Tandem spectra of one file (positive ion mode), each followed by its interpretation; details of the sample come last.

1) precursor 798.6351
81.070 (1), 86.097 (21, C5H12N+), 87.100 (2), 98.985 (2), 104.108 (2), 125.001 (16), 143.011 (1), 184.075 (100), 185.078 (5), 798.632 (1, C46H89NO7P+ precursor)
Call: [M+H]+ of PC O-38:3, C46H88NO7P (rule-based lipid annotation). Elutes at 255 s.

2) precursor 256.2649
76.022 (2), 81.072 (2), 83.049 (2, C5H7O+), 83.085 (11, C6H11+), 84.081 (9, C5H10N+), 98.098 (3, C6H12N+), 110.982 (2), 158.073 (3), 238.253 (2, C16H32N+ (H2O lost)), 256.265 (100, C16H34NO+ precursor)
Call: Ion formula probably C16H34NO+. Elutes at 257 s.

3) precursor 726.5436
79.055 (14, C6H7+), 81.070 (23, C6H9+), 83.085 (11, C6H11+), 86.097 (34, C5H12N+), 93.071 (17, C7H9+), 95.086 (25, C7H11+), 125.001 (33), 184.075 (100), 266.285 (8, C18H36N+), 363.291 (15, C23H39O3+)
Call: Precursor ion composition C41H77NO7P+; no structure assigned. Elutes at 246 s.

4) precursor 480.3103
81.070 (26, C6H9+), 83.086 (40, C6H11+), 93.071 (17, C7H9+), 95.086 (14, C7H11+), 105.073 (14), 107.086 (21, C8H11+), 109.103 (16), 308.298 (12, C20H38NO+), 339.291 (100, C21H39O3+), 340.293 (18)
Call: Fragments are those of a lysophosphatidylethanolamine. Mass fits LPE 18:1, C23H46NO7P, as [M+H]+. Elutes at 246 s.

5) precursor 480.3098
79.055 (9, C6H7+), 81.071 (11, C6H9+), 83.049 (10, C5H7O+), 83.086 (13, C6H11+), 86.096 (7), 95.087 (20, C7H11+), 121.102 (12, C9H13+), 337.278 (11), 339.291 (100, C21H39O3+), 340.295 (22)
Call: [M+H]+ of LPE 18:1, C23H46NO7P (rule-based lipid annotation). Elutes at 247 s.

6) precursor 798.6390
81.069 (1), 86.097 (21, C5H12N+), 87.100 (2), 95.085 (2), 98.984 (1), 104.108 (2), 125.001 (19), 184.075 (100), 185.079 (5), 186.078 (1)
Call: [M+H]+ of PC O-38:3, C46H88NO7P (rule-based lipid annotation). Elutes at 253 s.

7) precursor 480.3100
81.071 (54, C6H9+), 83.085 (14, C6H11+), 86.096 (20), 93.070 (23, C7H9+), 96.088 (15), 109.104 (20), 121.098 (18), 217.234 (14), 337.276 (13, C21H37O3+), 339.292 (100, C21H39O3+)
Call: [M+H]+ of LPE 18:1, C23H46NO7P (rule-based lipid annotation). Elutes at 280 s.

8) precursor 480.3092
83.087 (15, C6H11+), 93.070 (12, C7H9+), 95.086 (19, C7H11+), 107.084 (6), 111.080 (8, C7H11O+), 111.116 (7, C8H15+), 121.104 (11), 308.290 (13), 339.292 (100, C21H39O3+), 340.295 (32)
Call: Fragments are those of a lysophosphatidylethanolamine. Mass fits LPE 18:1, C23H46NO7P, as [M+H]+. Elutes at 244 s.

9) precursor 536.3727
81.070 (58, C6H9+), 83.085 (23, C6H11+), 95.087 (100), 135.118 (32, C10H15+), 184.077 (33), 362.346 (24), 393.340 (62, C25H45O3+), 394.340 (41), 395.353 (56, C25H47O3+), 396.355 (29)
Call: The ion is best explained as C27H55NO7P+. Elutes at 245 s.

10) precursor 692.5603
86.096 (24, C5H12N+), 93.072 (2), 95.087 (3), 98.984 (2), 125.001 (21), 184.075 (100), 185.081 (6), 549.486 (2), 690.786 (4), 692.564 (2, C38H79NO7P+ precursor)
Call: [M+H]+ of PC O-30:0, C38H78NO7P (rule-based lipid annotation). Elutes at 279 s.

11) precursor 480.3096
79.054 (26, C6H7+), 83.087 (19, C6H11+), 91.054 (15, C7H7+), 93.070 (18, C7H9+), 94.072 (16), 95.086 (29, C7H11+), 97.102 (29, C7H13+), 121.101 (21, C9H13+), 337.276 (31, C21H37O3+), 339.292 (100, C21H39O3+)
Call: [M+H]+ of LPE 18:1, C23H46NO7P (rule-based lipid annotation). Elutes at 279 s.

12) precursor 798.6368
86.096 (22, C5H12N+), 87.100 (2), 95.087 (1), 98.983 (1), 104.108 (1), 125.000 (17), 184.074 (100), 185.078 (6), 186.079 (1)
Call: Lipid: PC O-38:3 (C46H88NO7P, [M+H]+). Elutes at 259 s.

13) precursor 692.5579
83.085 (2), 86.097 (21, C5H12N+), 95.086 (4, C7H11+), 98.984 (3), 104.106 (2), 125.001 (23), 184.075 (100), 185.078 (5), 186.079 (2), 690.780 (2)
Call: Lipid: PC O-30:0 (C38H78NO7P, [M+H]+). Elutes at 271 s.

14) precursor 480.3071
79.054 (12, C6H7+), 81.069 (21, C6H9+), 83.085 (35, C6H11+), 95.084 (18), 109.099 (13), 124.999 (19), 147.120 (11), 337.271 (22), 339.289 (100, C21H39O3+), 340.296 (22)
Call: [M+H]+ of LPE 18:1, C23H46NO7P (rule-based lipid annotation). Elutes at 282 s.

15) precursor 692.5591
86.096 (27, C5H12N+), 95.086 (5, C7H11+), 104.107 (4, C5H14NO+), 125.001 (29), 184.074 (100), 185.080 (7), 549.487 (2), 551.502 (3), 690.791 (4), 692.553 (4)
Call: [M+H]+ of PC O-30:0, C38H78NO7P (rule-based lipid annotation). Elutes at 281 s.

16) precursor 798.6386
86.097 (19, C5H12N+), 98.985 (1), 104.107 (2), 125.001 (16), 184.075 (100), 185.079 (6), 186.079 (1), 798.641 (2, C46H89NO7P+ precursor)
Call: Level 3: PC O-38:3 | C46H88NO7P | [M+H]+. Elutes at 278 s.

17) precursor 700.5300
81.070 (7, C6H9+), 83.086 (5, C6H11+), 86.097 (37, C5H12N+), 93.071 (3), 95.086 (7, C7H11+), 104.107 (3), 125.001 (26), 184.075 (100), 185.077 (5), 339.292 (4, C21H39O3+)
Call: Ion formula probably C39H75NO7P+. Elutes at 253 s.

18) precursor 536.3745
81.070 (64, C6H9+), 85.100 (25, C6H13+), 109.101 (44, C8H13+), 110.106 (24), 121.101 (25, C9H13+), 184.074 (30), 364.352 (26), 393.341 (100, C25H45O3+), 395.355 (48, C25H47O3+), 397.363 (28)
Call: Level 4: C27H55NO7P+. Elutes at 248 s.

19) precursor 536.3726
79.053 (52, C6H7+), 86.100 (26), 95.084 (27, C7H11+), 104.109 (47), 123.084 (18), 124.994 (20), 184.081 (19), 393.341 (71, C25H45O3+), 394.332 (23, C24H44NO3+), 395.350 (100, C25H47O3+)
Call: lysophosphatidylethanolamine; LPE 22:1; C27H54NO7P; [M+H]+. Elutes at 252 s.

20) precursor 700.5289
81.070 (6, C6H9+), 83.085 (4), 86.097 (29, C5H12N+), 95.086 (4, C7H11+), 104.109 (3), 125.001 (24), 184.075 (100), 185.078 (4), 337.275 (4, C21H37O3+), 339.293 (4)
Call: Ion formula probably C39H75NO7P+. Elutes at 243 s.

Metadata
The study covers: Mus musculus, Trypanosoma cruzi
MS platform: maXis
Study: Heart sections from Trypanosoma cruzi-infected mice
